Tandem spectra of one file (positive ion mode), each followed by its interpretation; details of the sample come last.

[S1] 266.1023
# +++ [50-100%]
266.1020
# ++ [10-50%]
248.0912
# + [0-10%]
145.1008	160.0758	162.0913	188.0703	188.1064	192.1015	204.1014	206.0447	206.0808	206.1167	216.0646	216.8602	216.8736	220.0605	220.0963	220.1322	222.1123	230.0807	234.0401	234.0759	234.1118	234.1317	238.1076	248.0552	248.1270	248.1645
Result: The ion is C13H16NO5+. RT = 4.0 min.
Peaks: m/z 145.1008 C11H13+; m/z 160.0758 C10H10NO+; m/z 162.0913 C10H12NO+; m/z 188.0703 C11H10NO2+ loss of C2H6O3; m/z 188.1064 C12H14NO+ loss of CH2O4; m/z 192.1015 C11H14NO2+ loss of C2H2O3; m/z 204.1014 C12H14NO2+ loss of CH2O3; m/z 206.0447 C10H8NO4+ loss of C3H8O; m/z 206.0808 C11H12NO3+ loss of C2H4O2; m/z 220.0605 C11H10NO4+ loss of C2H6O; m/z 220.0963 C12H14NO3+ loss of CH2O2; m/z 222.1123 C12H16NO3+ loss of CO2; m/z 230.0807 C13H12NO3+ loss of 2 H2O; m/z 234.0759 C12H12NO4+ loss of CH4O; m/z 238.1076 C12H16NO4+ loss of CO; m/z 248.0912 C13H14NO4+ loss of H2O; m/z 266.1020 precursor

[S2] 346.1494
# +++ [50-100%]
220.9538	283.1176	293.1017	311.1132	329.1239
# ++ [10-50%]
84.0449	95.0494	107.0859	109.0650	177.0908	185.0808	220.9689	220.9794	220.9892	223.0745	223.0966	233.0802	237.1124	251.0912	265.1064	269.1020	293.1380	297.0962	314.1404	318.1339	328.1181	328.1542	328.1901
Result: The ion is C15H24NO8+. RT = 4.1 min.
Peaks: m/z 84.0449 C4H6NO+; m/z 95.0494 C6H7O+; m/z 107.0859 C8H11+; m/z 109.0650 C7H9O+; m/z 177.0908 C11H13O2+; m/z 185.0808 C9H13O4+; m/z 223.0966 C12H15O4+; m/z 237.1124 C13H17O4+; m/z 251.0912 C13H15O5+ loss of C2H9NO3; m/z 269.1020 C13H17O6+ loss of C2H7NO2; m/z 283.1176 C14H19O6+ loss of CH5NO2; m/z 293.1017 C15H17O6+ loss of 2 H2O + NH3; m/z 311.1132 C15H19O7+ loss of H2O + NH3; m/z 329.1239 C15H21O8+ loss of NH3
Possible structures for C15H20O8 [M+NH4]+ (probability): CC1CC(O)C2(O)C13CC(OC(=O)C3O)C1(O)C(=O)OCC12C, p=0.14; CC1C(O)CC2(O)C13CC(OC(=O)C3O)C1(O)C(=O)OCC12C, p=0.03; none of these, p=0.83

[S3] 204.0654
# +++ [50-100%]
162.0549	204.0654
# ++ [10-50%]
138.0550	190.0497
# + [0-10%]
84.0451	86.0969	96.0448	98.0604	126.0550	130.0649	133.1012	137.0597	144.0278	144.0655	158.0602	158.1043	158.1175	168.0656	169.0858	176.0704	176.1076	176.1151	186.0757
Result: C11H10NO3+; most likely C11H9NO3 as [M+H]+. No structure assigned. RT = 4.1 min.
Peaks: m/z 84.0451 C4H6NO+; m/z 138.0550 C7H8NO2+ loss of C4H2O; m/z 158.0602 C10H8NO+ loss of CH2O2; m/z 162.0549 C9H8NO2+ loss of C2H2O; m/z 176.0704 C10H10NO2+ loss of CO; m/z 190.0497 C10H8NO3+ loss of CH2; m/z 204.0654 precursor

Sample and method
Source given for the study: environmental samples
Sample: extract: PPL solid-phase extraction; method: laboratory 8; material: algae extract 5% in marine DOM
Study: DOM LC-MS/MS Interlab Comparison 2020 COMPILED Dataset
